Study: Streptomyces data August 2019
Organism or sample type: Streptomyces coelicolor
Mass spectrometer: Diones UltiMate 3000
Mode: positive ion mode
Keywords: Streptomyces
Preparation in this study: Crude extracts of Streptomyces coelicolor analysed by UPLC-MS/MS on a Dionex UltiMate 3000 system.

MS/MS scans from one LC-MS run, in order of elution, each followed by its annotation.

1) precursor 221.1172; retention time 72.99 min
221.1165 | 999 [precursor] / 203.1060 | 19 [C13H15O2+ loss of H2O] / 193.1217 | 266 [C12H17O2+ loss of CO] / 179.1061 | 78 [C11H15O2+ loss of C2H2O] / 175.1111 | 60 [C12H15O+ loss of CH2O2] / 165.0541 | 387 [C9H9O3+ loss of C4H8] / 161.0956 | 79 [C11H13O+ loss of C2H4O2] / 151.1113 | 61 [C10H15O+ loss of C3H2O2] / 137.0593 | 235 [C8H9O2+ loss of C5H8O] / 133.1007 | 25 [C10H13+ loss of C3H4O3] / 125.0595 | 45 [C7H9O2+ loss of C6H8O] / 111.0439 | 17 [C6H7O2+] / 57.0707 | 147 [C4H9+]
Call: Composition C13H17O3+; not identified further. Estimated probability 1.00.

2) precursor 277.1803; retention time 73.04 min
277.1791 | 330 [precursor] / 221.1165 | 999 [C13H17O3+ loss of C4H8] / 203.1057 | 43 [C13H15O2+ loss of C4H10O] / 193.1217 | 124 [C12H17O2+ loss of C5H8O] / 175.1114 | 46 [C12H15O+] / 165.0541 | 260 [C9H9O3+] / 137.0594 | 76 [C8H9O2+] / 57.0707 | 183 [C4H9+]
Call: Composition C17H25O3+; not identified further. Estimated probability 1.00.

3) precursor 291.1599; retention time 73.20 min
291.1584 | 45 [precursor] / 273.1486 | 53 [C17H21O3+ loss of H2O] / 249.1838 | 122 / 231.1371 | 999 [C15H19O2+ loss of C2H4O2] / 213.1264 | 104 [C15H17O+ loss of C2H6O3] / 205.1217 | 73 [C13H17O2+ loss of C4H6O2] / 159.0801 | 42 [C11H11O+]
Call: Composition C17H23O4+; not identified further. Estimated probability 0.97.

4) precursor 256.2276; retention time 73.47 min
250.9379 | 95 / 239.1991 | 217 [C15H27O2+ loss of NH3] / 221.1889 | 259 [C15H25O+ loss of H2O + NH3] / 203.1790 | 653 [C15H23+ loss of 2 H2O + NH3] / 179.1788 | 209 [C13H23+ loss of C2H7NO2] / 177.1636 | 90 [C13H21+ loss of C2H9NO2] / 165.1272 | 145 / 161.1320 | 140 [C12H17+ loss of C3H13NO2] / 151.1114 | 175 / 147.1165 | 333 / 139.1116 | 140 [C9H15O+] / 137.1322 | 237 [C10H17+] / 137.0952 | 218 [C9H13O+] / 135.1166 | 106 [C10H15+] / 133.1008 | 424 [C10H13+] / 123.1167 | 348 [C9H15+] / 123.0801 | 169 [C8H11O+] / 121.1010 | 261 [C9H13+] / 119.0854 | 303 [C9H11+] / 111.1168 | 228 [C8H15+] / 109.1012 | 484 [C8H13+] / 109.0651 | 93 [C7H9O+] / 107.0858 | 186 [C8H11+] / 105.0700 | 94 [C8H9+] / 97.1015 | 711 [C7H13+] / 95.0858 | 667 [C7H11+] / 93.0701 | 176 [C7H9+] / 91.0546 | 105 [C7H7+] / 85.0653 | 54 [C5H9O+] / 83.0860 | 790 [C6H11+] / 81.0704 | 474 [C6H9+] / 71.0863 | 94 [C5H11+] / 69.0706 | 999 [C5H9+] / 67.0551 | 196 [C5H7+] / 57.0707 | 210 [C4H9+] / 55.0551 | 337 [C4H7+]
Call: Composition C15H30NO2+; not identified further. Estimated probability 1.00.

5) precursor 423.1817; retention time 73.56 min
405.1684 | 545 [C25H25O5+ loss of H2O] / 387.1576 | 93 [C25H23O4+ loss of 2 H2O] / 233.0802 | 239 [C13H13O4+] / 217.0487 | 999 [C12H9O4+] / 191.1058 | 310 [C12H15O2+] / 189.0538 | 211 [C11H9O3+]
Call: Composition C25H27O6+; not identified further. Estimated probability 0.92.

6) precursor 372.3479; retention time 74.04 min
372.3457 | 131 [precursor] / 311.2933 | 423 [C20H39O2+ loss of C2H7NO] / 106.0863 | 232 [C4H12NO2+] / 88.0761 | 999 [C4H10NO+] / 70.0658 | 82 [C4H8N+]
Call: Likely formula C22H45NO3 ([M+H]+, ion C22H46NO3+). Class: Fatty Acyls. Estimated probability 0.99.
Possible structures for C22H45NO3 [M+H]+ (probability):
- N,N-bis(2-hydroxyethyl)octadecanamide, CCCCCCCCCCCCCCCCCC(=O)N(CCO)CCO 28%
- 2-(2-hydroxyethylamino)ethyl octadecanoate, CCCCCCCCCCCCCCCCCC(=O)OCCNCCO 24%
- other 48%

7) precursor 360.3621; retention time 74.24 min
360.3609 | 999 [precursor] / 297.1648 | 27 / 275.8420 | 27 / 268.2987 | 258 [C18H38N+ loss of C7H8] / 91.0546 | 220 [C7H7+] / 67.0484 | 19 / 58.0659 | 93 [C3H8N+]
Call: Cetalkonium, CCCCCCCCCCCCCCCC[N+](C)(C)Cc1ccccc1 or a close isomer (C25H46N, [M]+). Class: Benzene and substituted derivatives. Estimated probability 0.96.
Possible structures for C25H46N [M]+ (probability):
- Cetalkonium, CCCCCCCCCCCCCCCC[N+](C)(C)Cc1ccccc1 96%
- other 4%

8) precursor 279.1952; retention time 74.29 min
279.1942 | 351 [precursor] / 261.1849 | 80 [C17H25O2+ loss of H2O] / 219.1736 | 701 [C15H23O+ loss of C2H4O2] / 201.1631 | 885 [C15H21+ loss of C2H6O3] / 191.1797 | 41 [C14H23+ loss of C3H4O3] / 173.1320 | 44 [C13H17+] / 163.1114 | 52 [C11H15O+] / 149.0957 | 72 [C10H13O+] / 133.1009 | 999 [C10H13+] / 131.0853 | 190 [C10H11+] / 121.1014 | 50 [C9H13+] / 109.1014 | 57 [C8H13+] / 107.0859 | 44 [C8H11+] / 91.0544 | 127 [C7H7+] / 87.0809 | 227 [C5H11O+]
Call: Composition C17H27O3+; not identified further. Estimated probability 1.00.

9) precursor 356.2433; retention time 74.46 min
311.1831 | 146 [C17H27O5+ loss of C2H7N] / 293.2105 | 746 [C18H29O3+ loss of CH5NO2] / 293.1746 | 320 [C17H25O4+ loss of C2H9NO] / 275.1632 | 999 [C17H23O3+ loss of C2H11NO2] / 257.1530 | 187 [C17H21O2+ loss of C2H13NO3] / 247.1683 | 381 [C16H23O2+] / 239.0619 | 48 / 231.1729 | 51 [C16H23O+] / 229.1571 | 481 [C16H21O+] / 219.1003 | 93 / 215.7511 | 44 / 191.1070 | 84 [C12H15O2+] / 149.0960 | 254 [C10H13O+] / 107.0862 | 46 [C8H11+] / 57.0707 | 257 [C4H9+]
Call: Likely formula C19H30O5 ([M+NH4]+, ion C19H34NO5+). Estimated probability 0.94.

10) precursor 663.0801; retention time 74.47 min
645.0661 | 691 [C20H22FN2O21+ loss of H2O] / 627.0570 | 95 [C20H20FN2O20+ loss of 2 H2O] / 603.0579 | 126 [C18H20FN2O20+ loss of C2H4O2] / 599.0632 | 999 [C19H20FN2O19+ loss of CH2O2 + H2O] / 585.0453 | 688 [C18H18FN2O19+ loss of C2H6O3] / 575.0630 | 226 / 571.0699 | 75 / 529.0583 | 114 / 527.0714 | 83 / 515.0405 | 78 / 513.0620 | 95 / 493.6730 | 71 / 368.6599 | 64 / 296.3664 | 55 / 289.2697 | 59 / 285.8060 | 60 / 77.8753 | 57 / 59.0399 | 44
Call: Best formula C20H23FN2O22 as [M+H]+; not identified further.

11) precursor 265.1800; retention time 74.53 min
265.1782 | 999 [precursor] / 209.1165 | 232 [C12H17O3+ loss of C4H8] / 191.1069 | 38 [C12H15O2+ loss of C4H10O] / 153.0535 | 74 [C8H9O3+] / 149.0954 | 38 [C10H13O+] / 121.9046 | 22 / 111.0822 | 24 / 95.0856 | 19 [C7H11+] / 94.0591 | 19 / 73.9903 | 19 / 69.0704 | 97 [C5H9+] / 57.0707 | 341 [C4H9+]
Call: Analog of BHT-OH (CC1(O)C=C(C(C)(C)C)C(=O)C(C(C)(C)C)=C1); mass difference +27.9949, +CO. That gives C16H24O3 ([M+H]+). The scaffold is a hypothesis.

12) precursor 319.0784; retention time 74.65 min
191.0155 | 461 [C10H7O2S+] / 186.1232 | 58 / 179.7973 | 63 / 155.0601 | 954 / 145.0642 | 999 [C10H9O+] / 143.0486 | 70 [C10H7O+]
Call: Likely formula C20H14O2S ([M+H]+, ion C20H15O2S+). Estimated probability 0.93.
Possible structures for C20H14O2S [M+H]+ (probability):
- 2-naphthalen-2-ylsulfonylnaphthalene, O=S(=O)(c1ccc2ccccc2c1)c1ccc2ccccc2c1 18%
- 1-naphthalen-1-ylsulfonylnaphthalene, O=S(=O)(c1cccc2ccccc12)c1cccc2ccccc12 15%
- 2-naphthalen-1-ylsulfonylnaphthalene, O=S(=O)(c1ccc2ccccc2c1)c1cccc2ccccc12 10%
- other 57%
